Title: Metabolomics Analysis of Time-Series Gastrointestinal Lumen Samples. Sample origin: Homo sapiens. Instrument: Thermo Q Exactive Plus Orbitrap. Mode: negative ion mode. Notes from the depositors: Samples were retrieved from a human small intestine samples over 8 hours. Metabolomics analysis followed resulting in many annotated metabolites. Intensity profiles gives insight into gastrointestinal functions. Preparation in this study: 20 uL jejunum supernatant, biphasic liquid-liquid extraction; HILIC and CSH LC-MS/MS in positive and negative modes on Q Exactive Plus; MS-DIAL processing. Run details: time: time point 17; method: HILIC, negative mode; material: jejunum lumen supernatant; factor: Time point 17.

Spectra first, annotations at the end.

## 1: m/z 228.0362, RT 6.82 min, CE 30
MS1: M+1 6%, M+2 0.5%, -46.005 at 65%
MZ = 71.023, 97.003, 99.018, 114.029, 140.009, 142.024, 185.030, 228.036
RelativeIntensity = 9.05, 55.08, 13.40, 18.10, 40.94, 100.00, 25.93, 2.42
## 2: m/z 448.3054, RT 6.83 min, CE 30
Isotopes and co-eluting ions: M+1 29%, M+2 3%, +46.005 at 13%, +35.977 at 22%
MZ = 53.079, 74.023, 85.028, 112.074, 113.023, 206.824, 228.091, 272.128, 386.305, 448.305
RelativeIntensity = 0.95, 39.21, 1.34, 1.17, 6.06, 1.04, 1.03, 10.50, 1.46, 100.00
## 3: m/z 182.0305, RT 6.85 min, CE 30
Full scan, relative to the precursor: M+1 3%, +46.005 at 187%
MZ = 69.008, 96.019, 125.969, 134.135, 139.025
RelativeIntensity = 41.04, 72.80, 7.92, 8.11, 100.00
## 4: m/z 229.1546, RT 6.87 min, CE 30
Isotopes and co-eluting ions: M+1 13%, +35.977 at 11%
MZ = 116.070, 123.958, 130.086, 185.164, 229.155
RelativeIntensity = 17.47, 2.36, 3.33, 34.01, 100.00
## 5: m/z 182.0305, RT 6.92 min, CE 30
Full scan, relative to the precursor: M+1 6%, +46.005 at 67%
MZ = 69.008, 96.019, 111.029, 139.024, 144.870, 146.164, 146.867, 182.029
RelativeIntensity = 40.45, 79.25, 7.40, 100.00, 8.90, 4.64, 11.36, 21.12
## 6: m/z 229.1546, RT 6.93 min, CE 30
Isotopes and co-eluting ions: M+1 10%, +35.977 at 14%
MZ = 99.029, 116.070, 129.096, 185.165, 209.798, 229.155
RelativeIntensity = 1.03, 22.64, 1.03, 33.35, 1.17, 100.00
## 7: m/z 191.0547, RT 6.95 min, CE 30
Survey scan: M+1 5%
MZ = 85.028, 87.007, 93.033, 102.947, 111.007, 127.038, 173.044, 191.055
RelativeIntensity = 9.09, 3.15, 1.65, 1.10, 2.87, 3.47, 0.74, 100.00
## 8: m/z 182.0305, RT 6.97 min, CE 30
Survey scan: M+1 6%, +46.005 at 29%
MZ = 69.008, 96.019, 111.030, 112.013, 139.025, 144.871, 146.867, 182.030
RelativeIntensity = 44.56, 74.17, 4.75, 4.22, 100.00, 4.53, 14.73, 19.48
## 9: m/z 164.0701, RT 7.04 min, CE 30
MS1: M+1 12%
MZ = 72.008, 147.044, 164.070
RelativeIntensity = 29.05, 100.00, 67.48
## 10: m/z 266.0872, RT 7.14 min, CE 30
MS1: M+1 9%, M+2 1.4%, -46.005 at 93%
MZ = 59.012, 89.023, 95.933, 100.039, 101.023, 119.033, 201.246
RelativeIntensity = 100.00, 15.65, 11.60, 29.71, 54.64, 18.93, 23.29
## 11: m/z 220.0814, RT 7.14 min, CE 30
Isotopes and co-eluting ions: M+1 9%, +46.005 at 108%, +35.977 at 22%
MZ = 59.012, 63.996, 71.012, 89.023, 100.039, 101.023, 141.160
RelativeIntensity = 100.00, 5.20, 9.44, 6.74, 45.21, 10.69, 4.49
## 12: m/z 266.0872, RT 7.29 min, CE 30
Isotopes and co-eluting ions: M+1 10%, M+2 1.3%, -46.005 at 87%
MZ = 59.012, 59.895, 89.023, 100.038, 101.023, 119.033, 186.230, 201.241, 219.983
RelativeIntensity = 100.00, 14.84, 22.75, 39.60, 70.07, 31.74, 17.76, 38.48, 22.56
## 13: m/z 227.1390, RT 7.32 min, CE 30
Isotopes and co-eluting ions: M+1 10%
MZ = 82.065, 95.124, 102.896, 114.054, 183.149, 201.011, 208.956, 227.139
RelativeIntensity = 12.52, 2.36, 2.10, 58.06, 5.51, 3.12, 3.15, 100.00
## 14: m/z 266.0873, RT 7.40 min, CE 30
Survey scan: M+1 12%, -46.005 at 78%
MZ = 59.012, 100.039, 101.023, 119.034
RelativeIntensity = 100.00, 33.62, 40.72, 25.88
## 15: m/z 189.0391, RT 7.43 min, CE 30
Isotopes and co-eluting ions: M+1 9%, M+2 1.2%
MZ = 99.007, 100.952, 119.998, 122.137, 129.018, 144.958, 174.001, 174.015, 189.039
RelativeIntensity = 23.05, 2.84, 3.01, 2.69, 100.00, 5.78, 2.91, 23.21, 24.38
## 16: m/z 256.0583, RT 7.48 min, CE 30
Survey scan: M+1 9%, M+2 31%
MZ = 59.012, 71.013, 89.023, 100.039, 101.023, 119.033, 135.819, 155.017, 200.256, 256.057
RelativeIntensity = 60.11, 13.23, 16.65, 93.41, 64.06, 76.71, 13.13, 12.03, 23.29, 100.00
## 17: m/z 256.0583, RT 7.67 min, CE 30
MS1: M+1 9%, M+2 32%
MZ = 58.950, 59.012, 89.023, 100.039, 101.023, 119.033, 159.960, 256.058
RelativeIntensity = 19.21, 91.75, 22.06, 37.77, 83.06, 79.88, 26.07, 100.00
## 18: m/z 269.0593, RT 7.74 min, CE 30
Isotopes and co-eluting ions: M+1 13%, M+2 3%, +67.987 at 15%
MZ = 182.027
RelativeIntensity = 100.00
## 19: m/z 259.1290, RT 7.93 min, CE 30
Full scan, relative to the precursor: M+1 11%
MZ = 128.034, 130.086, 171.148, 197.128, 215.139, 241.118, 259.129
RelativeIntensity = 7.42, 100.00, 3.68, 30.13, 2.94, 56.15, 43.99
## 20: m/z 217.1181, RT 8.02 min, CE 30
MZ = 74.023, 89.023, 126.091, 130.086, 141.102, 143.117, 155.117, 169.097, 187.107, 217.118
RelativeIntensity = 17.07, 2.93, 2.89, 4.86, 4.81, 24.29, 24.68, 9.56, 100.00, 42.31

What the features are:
1 (228.0362): Best ion formula, uncertain: C6H6N5O5-.
Peak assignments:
- 71.023: C2H3N2O-
- 97.003: C3HN2O2-
- 99.018: C3H3N2O2-
- 114.029: C3H4N3O2-
- 140.009: C4H2N3O3- (C2H4N2O2 lost)
- 142.024: C4H4N3O3- (C2H2N2O2 lost)
- 185.030: C5H5N4O4- (HNCO lost)
- 228.036: C6H6N5O5- precursor
2 (448.3054): The ion is C26H42NO5-. Class: Steroids and steroid derivatives.
Peak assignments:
- 74.023: C2H4NO2-
- 113.023: C5H5O3-
- 448.305: C26H42NO5- precursor
3 (182.0305): C5H4N5O3-; most likely C5H5N5O3 as [M-H]-. No structure assigned. Estimated probability 0.98.
Peak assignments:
- 69.008: C2HN2O-
- 96.019: C3H2N3O- (C2H2N2O2 lost)
- 139.025: C4H3N4O2- (HNCO lost)
Ranked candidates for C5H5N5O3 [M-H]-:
- Spiroiminodihydantoin, NC1=NC2(NC(=O)NC2=O)C(=O)N1 (0.21)
- 5-amino-3,7-dihydropurine-2,6,8-trione, NC12NC(=O)N=C1NC(=O)NC2=O (0.09)
- 2-amino-4-hydroxy-1,9-dihydropurine-6,8-dione, NC1=NC2(O)NC(=O)N=C2C(=O)N1 (0.06)
- something else (0.64)
4 (229.1546): C11H21N2O3-; most likely C11H22N2O3 as [M-H]-. No structure assigned. Class: Carboxylic acids and derivatives.
Peak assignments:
- 116.070: C5H10NO2-
- 130.086: C6H12NO2- (C5H9NO lost)
- 185.164: C10H21N2O- (CO2 lost)
- 229.155: C11H21N2O3- precursor
Ranked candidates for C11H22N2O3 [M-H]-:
- Leucylvaline, CC(C)CC(N)C(=O)NC(C(=O)O)C(C)C (0.27)
- H-Ile-Val-OH, CCC(C)C(N)C(=O)NC(C(=O)O)C(C)C (0.12)
- something else (0.61)
5 (182.0305): C5H4N5O3-; most likely C5H5N5O3 as [M-H]-. No structure assigned. Estimated probability 0.99.
Peak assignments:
- 69.008: C2HN2O-
- 96.019: C3H2N3O- (C2H2N2O2 lost)
- 139.024: C4H3N4O2- (HNCO lost)
- 182.029: C5H4N5O3- precursor
Ranked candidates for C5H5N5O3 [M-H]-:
- Spiroiminodihydantoin, NC1=NC2(NC(=O)NC2=O)C(=O)N1 (0.21)
- 5-amino-3,7-dihydropurine-2,6,8-trione, NC12NC(=O)N=C1NC(=O)NC2=O (0.09)
- 2-amino-4-hydroxy-1,9-dihydropurine-6,8-dione, NC1=NC2(O)NC(=O)N=C2C(=O)N1 (0.06)
- something else (0.64)
6 (229.1546): C11H21N2O3-; most likely C11H22N2O3 as [M-H]-. No structure assigned. Class: Carboxylic acids and derivatives. Estimated probability 0.96.
Peak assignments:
- 116.070: C5H10NO2-
- 185.165: C10H21N2O- (CO2 lost)
- 229.155: C11H21N2O3- precursor
Ranked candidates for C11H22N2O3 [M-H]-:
- Leucylvaline, CC(C)CC(N)C(=O)NC(C(=O)O)C(C)C (0.23)
- H-Ile-Val-OH, CCC(C)C(N)C(=O)NC(C(=O)O)C(C)C (0.06)
- something else (0.71)
7 (191.0547): Level 2: Quinic acid | C7H12O6 | [M-H]- | O=C(O)C1(O)CC(O)C(O)C(O)C1. Compound class: Organic oxygen compounds > Organooxygen compounds.
Peak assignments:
- 85.028: C4H5O2-
- 87.007: C3H3O3-
- 93.033: C6H5O- (CH6O5 lost)
- 127.038: C6H7O3- (CH2O2 + H2O lost)
- 173.044: C7H9O5- (H2O lost)
- 191.055: C7H11O6- precursor
8 (182.0305): C5H4N5O3-; most likely C5H5N5O3 as [M-H]-. No structure assigned.
Peak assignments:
- 69.008: C2HN2O-
- 96.019: C3H2N3O- (C2H2N2O2 lost)
- 112.013: C3H2N3O2- (C2H2N2O lost)
- 139.025: C4H3N4O2- (HNCO lost)
- 182.030: C5H4N5O3- precursor
Ranked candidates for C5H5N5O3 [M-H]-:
- Spiroiminodihydantoin, NC1=NC2(NC(=O)NC2=O)C(=O)N1 (0.21)
- 5-amino-3,7-dihydropurine-2,6,8-trione, NC12NC(=O)N=C1NC(=O)NC2=O (0.09)
- 2-amino-4-hydroxy-1,9-dihydropurine-6,8-dione, NC1=NC2(O)NC(=O)N=C2C(=O)N1 (0.06)
- something else (0.64)
9 (164.0701): C9H10NO2-; most likely C9H11NO2 as [M-H]-. No structure assigned. Estimated probability 0.94.
Peak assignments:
- 72.008: C2H2NO2- (C7H8 lost)
- 147.044: C9H7O2- (NH3 lost)
- 164.070: C9H10NO2- precursor
10 (266.0872): The ion is C9H16NO8-. Class: Organooxygen compounds.
Peak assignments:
- 59.012: C2H3O2-
- 89.023: C3H5O3-
- 100.039: C4H6NO2-
- 101.023: C4H5O3-
- 119.033: C4H7O4-
11 (220.0814): [M-H]- of N-acetylglucosamine (C8H15NO6); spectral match. CC(O)=NC1C(O)OC(CO)C(O)C1O The spectrum does not separate it from N-Acetyl-D-Mannosamine (CC(=O)NC(C=O)C(O)C(O)C(O)CO). Compound class: Organic oxygen compounds > Organooxygen compounds.
Peak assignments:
- 59.012: C2H3O2-
- 89.023: C3H5O3-
- 100.039: C4H6NO2-
- 101.023: C4H5O3-
12 (266.0872): The ion is C9H16NO8-. Class: Organooxygen compounds.
Peak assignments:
- 59.012: C2H3O2-
- 89.023: C3H5O3-
- 100.038: C4H6NO2-
- 101.023: C4H5O3-
- 119.033: C4H7O4-
13 (227.1390): The ion is C11H19N2O3-. Class: Carboxylic acids and derivatives.
Peak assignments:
- 82.065: C5H8N-
- 114.054: C5H8NO2-
- 183.149: C10H19N2O- (CO2 lost)
- 227.139: C11H19N2O3- precursor
14 (266.0873): The ion is C9H16NO8-. Class: Organooxygen compounds.
Peak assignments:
- 59.012: C2H3O2-
- 100.039: C4H6NO2-
- 101.023: C4H5O3-
- 119.034: C4H7O4-
15 (189.0391): The ion is C7H9O6-.
Peak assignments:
- 99.007: C4H3O3- (C3H6O3 lost)
- 129.018: C5H5O4- (C2H4O2 lost)
- 189.039: C7H9O6- precursor
16 (256.0583): Formula C8H15NO6, ion [M+Cl]-. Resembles N-acetylglucosamine (C1(O)C(O)C(CO)OC(O)C1N=C(C)O) but not peak for peak; possibly an isomer. Could also be N-Acetyl-D-Mannosamine (CC(=O)NC(C=O)C(O)C(O)C(O)CO). Class: Organooxygen compounds.
Peak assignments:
- 59.012: C2H3O2-
- 71.013: C3H3O2-
- 89.023: C3H5O3-
- 100.039: C4H6NO2-
- 101.023: C4H5O3-
- 119.033: C4H7O4-
- 256.057: C8H15ClNO6- precursor
17 (256.0583): Putatively N-acetylglucosamine (C8H15NO6, [M+Cl]-): C1(CO)OC(O)C(N=C(C)O)C(O)C1O The spectrum does not separate it from N-Acetyl-D-Mannosamine (CC(=O)NC(C=O)C(O)C(O)C(O)CO). Belongs to Organic oxygen compounds / Organooxygen compounds.
Peak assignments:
- 59.012: C2H3O2-
- 89.023: C3H5O3-
- 100.039: C4H6NO2-
- 101.023: C4H5O3-
- 119.033: C4H7O4-
- 256.058: C8H15ClNO6- precursor
18 (269.0593): C11H13N2O4S-; most likely C11H14N2O4S as [M-H]-. No structure assigned. Class: Carboxylic acids and derivatives.
Peak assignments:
- 182.027: C8H8NO2S- (C3H5NO2 lost)
Ranked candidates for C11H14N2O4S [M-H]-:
- 3-(Cystein-S-yl)paracetamol, CC(=O)Nc1ccc(O)c(SCC(N)C(=O)O)c1 (0.39)
- something else (0.61)
19 (259.1290): C11H19N2O5-; most likely C11H20N2O5 as [M-H]-. No structure assigned. Class: Carboxylic acids and derivatives.
Peak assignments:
- 128.034: C5H6NO3-
- 130.086: C6H12NO2-
- 197.128: C10H17N2O2- (CH2O3 lost)
- 241.118: C11H17N2O4- (H2O lost)
- 259.129: C11H19N2O5- precursor
Ranked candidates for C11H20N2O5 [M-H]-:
- Glu-Leu, CC(C)CC(NC(=O)C(N)CCC(=O)O)C(=O)O (0.22)
- glutamylisoleucine, CCC(C)C(NC(=O)C(N)CCC(=O)O)C(=O)O (0.11)
- something else (0.67)
20 (217.1181): C9H17N2O4-; most likely C9H18N2O4 as [M-H]-. No structure assigned. Class: Carboxylic acids and derivatives. Estimated probability 0.99.
Peak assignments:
- 74.023: C2H4NO2-
- 130.086: C6H12NO2- (C3H5NO2 lost)
- 141.102: C7H13N2O- (C2H4O3 lost)
- 143.117: C7H15N2O- (C2H2O3 lost)
- 155.117: C8H15N2O- (CH2O3 lost)
- 169.097: C8H13N2O2- (CH4O2 lost)
- 187.107: C8H15N2O3- (CH2O lost)
- 217.118: C9H17N2O4- precursor
Ranked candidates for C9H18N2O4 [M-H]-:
- Leu-Ser, CC(C)CC(N)C(=O)NC(CO)C(=O)O (0.16)
- isoleucylserine, CCC(C)C(N)C(=O)NC(CO)C(=O)O (0.11)
- something else (0.73)
